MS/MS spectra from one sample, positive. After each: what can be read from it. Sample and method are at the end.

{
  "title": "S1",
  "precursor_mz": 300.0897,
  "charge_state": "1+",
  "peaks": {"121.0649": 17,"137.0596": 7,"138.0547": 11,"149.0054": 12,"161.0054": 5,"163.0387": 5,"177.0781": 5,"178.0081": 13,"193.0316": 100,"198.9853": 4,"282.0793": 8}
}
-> Peaks explained: 193.0316 C10H9O2S+, 149.0054 C8H5OS+, 121.0649 C8H9O+. Ion C13H18NO5S+, likely [M+H]+ of C13H17NO5S; structure open. Confidence 0.75. Energy setting: 27.5.

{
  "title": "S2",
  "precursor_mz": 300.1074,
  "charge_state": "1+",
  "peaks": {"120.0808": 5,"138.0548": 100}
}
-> Fragments: 138.0548 C7H8NO2+, 120.0808 C8H10N+. The ion is C13H18NO7+. Confidence 1.00. Energy setting: 27.5.

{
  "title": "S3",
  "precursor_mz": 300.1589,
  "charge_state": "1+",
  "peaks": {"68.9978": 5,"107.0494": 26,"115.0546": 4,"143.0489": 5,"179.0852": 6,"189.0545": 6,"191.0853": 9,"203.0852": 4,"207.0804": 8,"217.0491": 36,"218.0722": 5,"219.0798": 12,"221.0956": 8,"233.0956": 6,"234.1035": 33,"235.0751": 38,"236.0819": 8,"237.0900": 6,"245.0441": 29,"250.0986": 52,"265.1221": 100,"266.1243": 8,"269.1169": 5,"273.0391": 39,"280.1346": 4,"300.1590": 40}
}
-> Assigned ions: 265.1221 C18H17O2+, 219.0798 C16H11O+, 107.0494 C7H7O+. The ion is C18H22NO3+. Confidence 1.00. Energy setting: 27.5.

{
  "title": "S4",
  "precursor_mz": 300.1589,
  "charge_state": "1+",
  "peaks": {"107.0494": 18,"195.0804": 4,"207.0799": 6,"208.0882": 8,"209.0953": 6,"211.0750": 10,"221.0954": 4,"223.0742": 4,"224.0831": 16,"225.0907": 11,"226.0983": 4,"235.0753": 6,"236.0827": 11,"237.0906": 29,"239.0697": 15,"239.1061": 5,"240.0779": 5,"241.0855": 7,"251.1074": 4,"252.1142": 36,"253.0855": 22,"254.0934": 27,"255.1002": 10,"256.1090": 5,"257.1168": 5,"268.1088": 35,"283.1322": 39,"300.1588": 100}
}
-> Fragment formulas: 283.1322 C18H19O3+, 239.1061 C16H15O2+, 237.0906 C16H13O2+, 225.0907 C15H13O2+, 211.0750 C14H11O2+, 207.0799 C15H11O+. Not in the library, but it fragments like N-Nornuciferine hydrochloride(4846-19-9 free base) (COc1cc2c3c(c1OC)-c1ccccc1CC3NCC2) offset by +18.0106 = +H2O. 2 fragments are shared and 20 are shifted. That gives C18H22NO3+. The formula is firmer than the structure. Energy setting: 27.5.

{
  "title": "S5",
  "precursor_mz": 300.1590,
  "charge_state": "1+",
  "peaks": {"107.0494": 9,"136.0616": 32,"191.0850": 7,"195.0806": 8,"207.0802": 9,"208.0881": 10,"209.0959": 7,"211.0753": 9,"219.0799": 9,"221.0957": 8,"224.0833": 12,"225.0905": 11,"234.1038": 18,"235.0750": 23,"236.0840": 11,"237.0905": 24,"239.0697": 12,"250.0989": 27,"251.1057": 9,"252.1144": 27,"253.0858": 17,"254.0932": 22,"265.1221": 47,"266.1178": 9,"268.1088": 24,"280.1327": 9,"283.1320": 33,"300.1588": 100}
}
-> Main product ions: 265.1221 C18H17O2+, 237.0905 C16H13O2+, 225.0905 C15H13O2+. Ion C18H22NO3+, likely [M+H]+ of C18H21NO3; structure open. Confidence 0.91. Energy setting: 27.5.

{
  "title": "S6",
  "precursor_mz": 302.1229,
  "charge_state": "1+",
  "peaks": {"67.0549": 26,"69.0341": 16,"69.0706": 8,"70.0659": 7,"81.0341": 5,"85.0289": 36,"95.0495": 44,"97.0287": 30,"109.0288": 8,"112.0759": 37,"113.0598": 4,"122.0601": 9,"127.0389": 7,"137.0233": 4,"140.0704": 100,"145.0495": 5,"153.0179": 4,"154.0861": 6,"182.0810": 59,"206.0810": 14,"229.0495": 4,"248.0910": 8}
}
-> Main product ions: 182.0810 C9H12NO3+, 140.0704 C7H10NO2+, 112.0759 C6H10NO+, 95.0495 C6H7O+. The ion is C13H20NO7+. Confidence 1.00. Energy setting: 27.5.

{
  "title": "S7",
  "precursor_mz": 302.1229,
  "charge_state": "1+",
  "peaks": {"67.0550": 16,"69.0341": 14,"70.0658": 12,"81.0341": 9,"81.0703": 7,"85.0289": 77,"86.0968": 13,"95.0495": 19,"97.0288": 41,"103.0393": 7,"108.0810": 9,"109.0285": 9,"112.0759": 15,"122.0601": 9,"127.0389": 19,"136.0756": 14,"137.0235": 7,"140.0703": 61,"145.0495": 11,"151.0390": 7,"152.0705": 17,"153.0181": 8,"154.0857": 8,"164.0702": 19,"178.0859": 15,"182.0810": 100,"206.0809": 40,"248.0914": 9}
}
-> Fragment formulas: 182.0810 C9H12NO3+, 140.0703 C7H10NO2+, 85.0289 C4H5O2+. The ion is C13H20NO7+. Confidence 0.99. Energy setting: 27.5.

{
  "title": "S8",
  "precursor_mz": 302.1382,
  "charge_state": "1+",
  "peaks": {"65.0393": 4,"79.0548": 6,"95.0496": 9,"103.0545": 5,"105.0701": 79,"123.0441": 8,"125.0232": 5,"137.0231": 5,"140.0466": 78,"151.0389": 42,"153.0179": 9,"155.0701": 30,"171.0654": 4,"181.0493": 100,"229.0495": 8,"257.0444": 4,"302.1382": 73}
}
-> Assigned ions: 181.0493 C9H9O4+, 105.0701 C8H9+. The ion is C17H20NO4+. Confidence 1.00. Energy setting: 27.5.

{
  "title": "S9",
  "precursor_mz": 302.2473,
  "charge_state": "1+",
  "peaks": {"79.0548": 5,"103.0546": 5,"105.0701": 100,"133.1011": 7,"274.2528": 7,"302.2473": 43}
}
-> Fragment formulas: 133.1011 C10H13+, 105.0701 C8H9+. The ion is C20H32NO+. Likely class: Fatty Acyls. Confidence 1.00. Energy setting: 27.5.

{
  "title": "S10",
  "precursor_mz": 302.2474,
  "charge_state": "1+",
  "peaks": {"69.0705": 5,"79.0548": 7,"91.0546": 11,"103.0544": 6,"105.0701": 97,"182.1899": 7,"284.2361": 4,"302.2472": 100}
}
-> Peaks explained: 182.1899 C12H24N+, 105.0701 C8H9+, 91.0546 C7H7+, 79.0548 C6H7+. The ion is C20H32NO+. Likely class: Fatty Acyls. Confidence 1.00. Energy setting: 27.5.

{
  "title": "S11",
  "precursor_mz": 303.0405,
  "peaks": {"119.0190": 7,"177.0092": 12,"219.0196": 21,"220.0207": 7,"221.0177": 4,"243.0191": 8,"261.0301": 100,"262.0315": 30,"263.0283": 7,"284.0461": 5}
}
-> Unassigned. Energy setting: 27.5.

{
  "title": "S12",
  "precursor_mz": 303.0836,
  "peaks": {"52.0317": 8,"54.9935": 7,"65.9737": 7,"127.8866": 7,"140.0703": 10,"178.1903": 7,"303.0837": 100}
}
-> No confident match or formula. Energy setting: 27.5.

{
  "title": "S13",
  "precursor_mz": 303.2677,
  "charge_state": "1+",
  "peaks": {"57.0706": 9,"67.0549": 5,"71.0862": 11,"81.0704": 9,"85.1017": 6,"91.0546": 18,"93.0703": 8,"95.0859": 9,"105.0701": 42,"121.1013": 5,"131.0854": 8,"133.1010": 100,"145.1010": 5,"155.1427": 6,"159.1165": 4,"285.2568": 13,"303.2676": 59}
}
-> Fragments: 133.1010 C10H13+, 105.0701 C8H9+. The ion is C21H35O+. Confidence 1.00. Energy setting: 27.5.

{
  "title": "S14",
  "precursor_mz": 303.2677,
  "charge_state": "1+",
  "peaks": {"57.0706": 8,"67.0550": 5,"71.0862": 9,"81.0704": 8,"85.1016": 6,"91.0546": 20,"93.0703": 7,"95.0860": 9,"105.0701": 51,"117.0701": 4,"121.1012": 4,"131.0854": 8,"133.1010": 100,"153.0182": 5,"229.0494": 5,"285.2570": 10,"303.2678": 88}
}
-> Fragment formulas: 285.2570 C21H33+, 133.1010 C10H13+, 105.0701 C8H9+, 91.0546 C7H7+. The ion is C21H35O+. Confidence 1.00. Energy setting: 27.5.

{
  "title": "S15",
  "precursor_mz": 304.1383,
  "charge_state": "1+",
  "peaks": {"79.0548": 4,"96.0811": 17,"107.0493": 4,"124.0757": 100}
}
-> Fragments: 124.0757 C7H10NO+, 107.0493 C7H7O+, 96.0811 C6H10N+, 79.0548 C6H7+. The ion is C13H22NO7+. Confidence 1.00. Energy setting: 27.5.

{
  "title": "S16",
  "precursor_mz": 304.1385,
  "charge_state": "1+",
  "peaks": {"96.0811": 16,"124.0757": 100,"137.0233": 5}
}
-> Fragments: 137.0233 C7H5O3+, 124.0757 C7H10NO+, 96.0811 C6H10N+. The ion is C13H22NO7+. Confidence 1.00. Energy setting: 27.5.

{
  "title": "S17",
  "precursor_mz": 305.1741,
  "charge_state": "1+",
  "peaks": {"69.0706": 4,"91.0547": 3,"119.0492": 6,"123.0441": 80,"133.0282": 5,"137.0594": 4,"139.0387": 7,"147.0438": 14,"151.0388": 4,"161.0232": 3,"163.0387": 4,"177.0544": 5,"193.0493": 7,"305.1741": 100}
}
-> The ion is C18H25O4+. Confidence 0.99. Energy setting: 27.5.

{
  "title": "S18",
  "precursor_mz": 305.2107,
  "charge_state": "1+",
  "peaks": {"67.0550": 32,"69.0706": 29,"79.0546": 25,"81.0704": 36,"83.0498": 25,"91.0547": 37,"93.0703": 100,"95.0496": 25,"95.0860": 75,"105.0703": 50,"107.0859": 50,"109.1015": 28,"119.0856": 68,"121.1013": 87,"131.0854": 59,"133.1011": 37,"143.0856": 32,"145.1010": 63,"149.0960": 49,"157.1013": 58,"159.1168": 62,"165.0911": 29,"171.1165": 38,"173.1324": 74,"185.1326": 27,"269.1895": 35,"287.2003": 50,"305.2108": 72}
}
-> Peaks explained: 173.1324 C13H17+, 121.1013 C9H13+, 95.0860 C7H11+, 93.0703 C7H9+. Ion C19H29O3+, likely [M+H]+ of C19H28O3; structure open. Confidence 0.85. Energy setting: 27.5.
Ranked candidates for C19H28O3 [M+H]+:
0.08 15-norlabda-8(20),12E-diene-14-carboxaldehyde-19-oic acid, C=C1CCC2C(C)(C(=O)O)CCCC2(C)C1CC=C(C)C=O
0.03 11-Ketoandrosterone, CC12CC(=O)C3C(CCC4CC(O)CCC43C)C1CCC2=O
0.89 none of these

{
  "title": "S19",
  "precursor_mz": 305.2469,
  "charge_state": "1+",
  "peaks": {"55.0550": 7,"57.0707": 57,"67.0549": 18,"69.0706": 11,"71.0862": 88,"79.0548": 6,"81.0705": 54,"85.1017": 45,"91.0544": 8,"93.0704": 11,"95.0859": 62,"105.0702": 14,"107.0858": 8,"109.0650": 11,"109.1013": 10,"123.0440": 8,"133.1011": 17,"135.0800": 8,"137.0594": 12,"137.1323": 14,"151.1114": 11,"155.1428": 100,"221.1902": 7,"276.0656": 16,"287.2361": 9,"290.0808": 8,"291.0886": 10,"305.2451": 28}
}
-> Main product ions: 155.1428 C10H19O+, 95.0859 C7H11+, 71.0862 C5H11+. The ion is C20H33O2+. Confidence 0.99. Energy setting: 27.5.

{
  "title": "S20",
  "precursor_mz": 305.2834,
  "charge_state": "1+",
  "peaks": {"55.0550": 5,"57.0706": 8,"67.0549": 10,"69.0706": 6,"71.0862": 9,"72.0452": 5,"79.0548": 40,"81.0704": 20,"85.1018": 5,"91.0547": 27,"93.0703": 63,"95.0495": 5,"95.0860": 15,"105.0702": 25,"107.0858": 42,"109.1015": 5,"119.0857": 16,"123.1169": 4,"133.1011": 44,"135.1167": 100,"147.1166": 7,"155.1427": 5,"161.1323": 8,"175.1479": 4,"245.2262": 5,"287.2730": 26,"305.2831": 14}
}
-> Fragment formulas: 135.1167 C10H15+, 133.1011 C10H13+, 107.0858 C8H11+, 93.0703 C7H9+. The ion is C21H37O+. Confidence 1.00. Energy setting: 27.5.

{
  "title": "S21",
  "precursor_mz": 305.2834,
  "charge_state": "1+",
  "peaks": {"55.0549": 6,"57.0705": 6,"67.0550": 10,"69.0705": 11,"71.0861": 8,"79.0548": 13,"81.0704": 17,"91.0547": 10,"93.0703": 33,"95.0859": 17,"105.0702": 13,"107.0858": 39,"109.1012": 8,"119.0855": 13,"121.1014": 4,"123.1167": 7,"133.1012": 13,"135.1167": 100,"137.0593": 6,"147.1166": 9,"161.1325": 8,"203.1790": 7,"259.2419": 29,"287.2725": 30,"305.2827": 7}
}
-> Peaks explained: 287.2725 C21H35+, 135.1167 C10H15+, 107.0858 C8H11+, 93.0703 C7H9+. The ion is C21H37O+. Confidence 1.00. Energy setting: 27.5.

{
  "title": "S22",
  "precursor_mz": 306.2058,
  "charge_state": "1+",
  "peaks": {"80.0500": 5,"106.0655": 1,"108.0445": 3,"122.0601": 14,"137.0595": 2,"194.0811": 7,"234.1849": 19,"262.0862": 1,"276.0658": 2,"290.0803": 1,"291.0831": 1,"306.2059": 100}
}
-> Fragment formulas: 234.1849 C15H24NO+, 194.0811 C10H12NO3+, 122.0601 C7H8NO+, 80.0500 C5H6N+. The ion is C18H28NO3+. Confidence 0.93. Energy setting: 27.5.

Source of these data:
Study organism: Houttuynia cordata
Instrument: Q Exactive
Title: Reference metabolome of Houttuynia cordata, several tissues, redundant spectra removed
